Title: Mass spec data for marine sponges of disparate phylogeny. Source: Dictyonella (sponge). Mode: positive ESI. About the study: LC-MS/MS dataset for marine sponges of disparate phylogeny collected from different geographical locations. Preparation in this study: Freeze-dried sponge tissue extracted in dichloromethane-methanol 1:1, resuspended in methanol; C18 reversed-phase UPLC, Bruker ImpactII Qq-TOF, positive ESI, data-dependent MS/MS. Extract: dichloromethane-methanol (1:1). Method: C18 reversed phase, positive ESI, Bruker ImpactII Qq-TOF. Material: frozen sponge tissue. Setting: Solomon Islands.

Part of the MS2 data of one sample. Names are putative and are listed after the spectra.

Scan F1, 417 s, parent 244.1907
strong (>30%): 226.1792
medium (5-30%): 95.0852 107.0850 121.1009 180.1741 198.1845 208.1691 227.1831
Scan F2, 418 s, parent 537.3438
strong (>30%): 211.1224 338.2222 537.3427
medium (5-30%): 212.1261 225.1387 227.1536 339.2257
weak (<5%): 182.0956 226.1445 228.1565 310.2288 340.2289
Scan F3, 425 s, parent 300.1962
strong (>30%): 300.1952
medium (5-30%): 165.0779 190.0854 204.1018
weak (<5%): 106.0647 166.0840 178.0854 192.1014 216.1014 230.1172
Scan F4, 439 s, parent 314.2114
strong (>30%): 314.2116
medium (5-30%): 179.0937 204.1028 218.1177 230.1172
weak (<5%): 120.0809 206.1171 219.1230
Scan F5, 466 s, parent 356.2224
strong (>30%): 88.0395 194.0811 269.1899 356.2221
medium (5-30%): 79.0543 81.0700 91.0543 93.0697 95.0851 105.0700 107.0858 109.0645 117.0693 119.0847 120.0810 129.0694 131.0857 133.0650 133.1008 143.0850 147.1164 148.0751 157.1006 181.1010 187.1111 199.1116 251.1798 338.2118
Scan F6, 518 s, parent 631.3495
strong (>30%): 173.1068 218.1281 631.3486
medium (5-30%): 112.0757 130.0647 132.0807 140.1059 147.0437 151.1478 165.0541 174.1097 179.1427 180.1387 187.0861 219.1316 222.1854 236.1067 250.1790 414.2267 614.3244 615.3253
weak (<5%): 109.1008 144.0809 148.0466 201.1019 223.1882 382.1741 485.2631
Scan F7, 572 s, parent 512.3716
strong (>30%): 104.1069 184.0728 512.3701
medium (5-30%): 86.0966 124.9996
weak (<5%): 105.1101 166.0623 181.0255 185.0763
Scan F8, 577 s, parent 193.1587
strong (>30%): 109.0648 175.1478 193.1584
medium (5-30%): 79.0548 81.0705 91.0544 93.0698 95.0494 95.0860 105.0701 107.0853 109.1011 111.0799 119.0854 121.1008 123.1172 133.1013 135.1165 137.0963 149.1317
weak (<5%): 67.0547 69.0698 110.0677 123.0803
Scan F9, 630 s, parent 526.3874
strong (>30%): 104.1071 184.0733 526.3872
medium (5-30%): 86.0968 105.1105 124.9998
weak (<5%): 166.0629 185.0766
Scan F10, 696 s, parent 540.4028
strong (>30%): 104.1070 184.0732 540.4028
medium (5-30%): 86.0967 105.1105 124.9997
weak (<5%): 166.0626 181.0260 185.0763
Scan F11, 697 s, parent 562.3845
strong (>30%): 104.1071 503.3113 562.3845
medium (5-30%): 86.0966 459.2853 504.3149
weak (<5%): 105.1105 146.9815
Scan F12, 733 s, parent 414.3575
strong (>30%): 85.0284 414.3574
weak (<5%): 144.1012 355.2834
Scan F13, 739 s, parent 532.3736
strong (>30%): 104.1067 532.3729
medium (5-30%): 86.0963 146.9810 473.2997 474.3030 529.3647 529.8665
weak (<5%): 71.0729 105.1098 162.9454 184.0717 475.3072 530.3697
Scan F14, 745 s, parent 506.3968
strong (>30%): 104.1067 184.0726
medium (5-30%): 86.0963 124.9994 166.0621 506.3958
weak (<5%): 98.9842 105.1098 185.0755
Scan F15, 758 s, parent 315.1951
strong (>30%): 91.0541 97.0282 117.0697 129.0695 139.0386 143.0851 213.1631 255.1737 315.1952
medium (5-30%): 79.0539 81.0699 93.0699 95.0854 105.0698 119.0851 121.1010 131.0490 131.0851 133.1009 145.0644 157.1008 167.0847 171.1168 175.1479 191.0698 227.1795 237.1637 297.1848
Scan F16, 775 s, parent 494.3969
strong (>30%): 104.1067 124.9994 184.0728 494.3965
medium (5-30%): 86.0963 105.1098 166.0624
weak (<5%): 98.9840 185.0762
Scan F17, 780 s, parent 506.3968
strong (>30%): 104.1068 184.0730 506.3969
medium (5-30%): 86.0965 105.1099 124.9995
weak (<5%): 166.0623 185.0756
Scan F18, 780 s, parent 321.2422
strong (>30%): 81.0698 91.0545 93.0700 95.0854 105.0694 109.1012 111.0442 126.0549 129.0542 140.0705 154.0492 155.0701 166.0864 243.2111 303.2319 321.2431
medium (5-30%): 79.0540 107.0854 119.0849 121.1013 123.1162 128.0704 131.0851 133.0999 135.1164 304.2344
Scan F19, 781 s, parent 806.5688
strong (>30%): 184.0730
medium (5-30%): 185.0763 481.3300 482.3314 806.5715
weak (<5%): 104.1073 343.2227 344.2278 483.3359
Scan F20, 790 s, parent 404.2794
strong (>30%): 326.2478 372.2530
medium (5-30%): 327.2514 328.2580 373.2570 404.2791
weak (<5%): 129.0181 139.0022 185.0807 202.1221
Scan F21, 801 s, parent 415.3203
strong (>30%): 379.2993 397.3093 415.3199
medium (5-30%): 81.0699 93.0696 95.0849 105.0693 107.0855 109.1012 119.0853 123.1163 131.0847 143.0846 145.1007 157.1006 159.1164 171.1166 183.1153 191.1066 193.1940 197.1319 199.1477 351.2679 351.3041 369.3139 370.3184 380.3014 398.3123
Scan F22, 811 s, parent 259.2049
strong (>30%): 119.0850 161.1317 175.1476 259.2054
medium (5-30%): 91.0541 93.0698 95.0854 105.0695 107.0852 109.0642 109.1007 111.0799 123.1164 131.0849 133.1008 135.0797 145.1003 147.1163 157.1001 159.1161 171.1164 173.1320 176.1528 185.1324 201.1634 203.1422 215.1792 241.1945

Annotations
F1 (244.1907): Ion C13H26NO3+, likely [M+H]+ of C13H25NO3; structure open. Class: Fatty Acyls.
Chance of each structure for C13H25NO3 [M+H]+: 13-amino-13-oxotridecanoic acid, NC(=O)CCCCCCCCCCCC(=O)O (in silico): 0.21 | none of these: 0.79
F2 (537.3438): Composition C31H45N4O4+; not identified further.
F3 (300.1962): Composition C19H26NO2+; not identified further. Estimated probability 0.99.
F4 (314.2114): Composition C20H28NO2+; not identified further.
F5 (356.2224): Level 4: C22H30NO3+.
F6 (631.3495): Ion C36H47N4O6+, likely [M+H]+ of C36H46N4O6; structure open. Estimated probability 0.97.
Chance of each structure for C36H46N4O6 [M+H]+: CC1=CC(C)CC(C)OC(=O)CC(c2ccc(O)cc2)N=C(O)C(Cc2c[nH]c3ccccc23)N(C)C(=O)C(C)N=C(O)C(C)C1: 0.18 | Chrondamide 12D, CCC1OC(=O)CC(c2ccc(O)cc2)NC(=O)C(Cc2c[nH]c3ccccc23)N(C)C(=O)C(C)NC(=O)C(C)CC(C)=CC1C: 0.03 | none of these: 0.79
F7 (512.3716): Composition C25H55NO7P+; not identified further. Class: Glycerophospholipids. Estimated probability 0.99.
F8 (193.1587): Composition C13H21O+; not identified further.
Chance of each structure for C13H20O [M+H]+: Ionone, CC(=O)C=CC1C(C)=CCCC1(C)C: 0.39 | pseudoionone, CC(=O)C=CC=C(C)CCC=C(C)C: 0.10 | 7-methyl-4-propan-2-yl-1,3,3a,4,5,7a-hexahydroinden-2-one, CC1=CCC(C(C)C)C2CC(=O)CC12: 0.04 | none of these: 0.47
F9 (526.3874): Composition C26H57NO7P+; not identified further. Estimated probability 1.00.
F10 (540.4028): Composition C27H59NO7P+; not identified further. Class: Glycerophospholipids.
F11 (562.3845): Ion C27H58NNaO7P+, likely [M+Na]+ of C27H58NO7P; structure open. Class: Glycerophospholipids. Estimated probability 0.99.
F12 (414.3575): Composition C24H48NO4+; not identified further. Class: Fatty Acyls.
F13 (532.3736): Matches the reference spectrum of LPC O-18:0: C26H56NO6P, ion [M+Na]+. Compound class: ether lysophosphatidylcholine.
F14 (506.3968): Composition C27H57NO5P+; not identified further. Class: Glycerophospholipids.
F15 (315.1951): Composition C20H27O3+; not identified further.
F16 (494.3969): Composition C26H57NO5P+; not identified further. Estimated probability 0.98.
F17 (506.3968): Composition C27H57NO5P+; not identified further.
F18 (321.2422): Composition C20H33O3+; not identified further.
F19 (806.5688): Lipid: PC 38:6 (C46H80NO8P, [M+H]+).
F20 (404.2794): Ion C24H38NO4+, likely [M+H]+ of C24H37NO4; structure open.
F21 (415.3203): Composition C27H43O3+; not identified further.
F22 (259.2049): Composition C18H27O+; not identified further. Class: Prenol lipids.
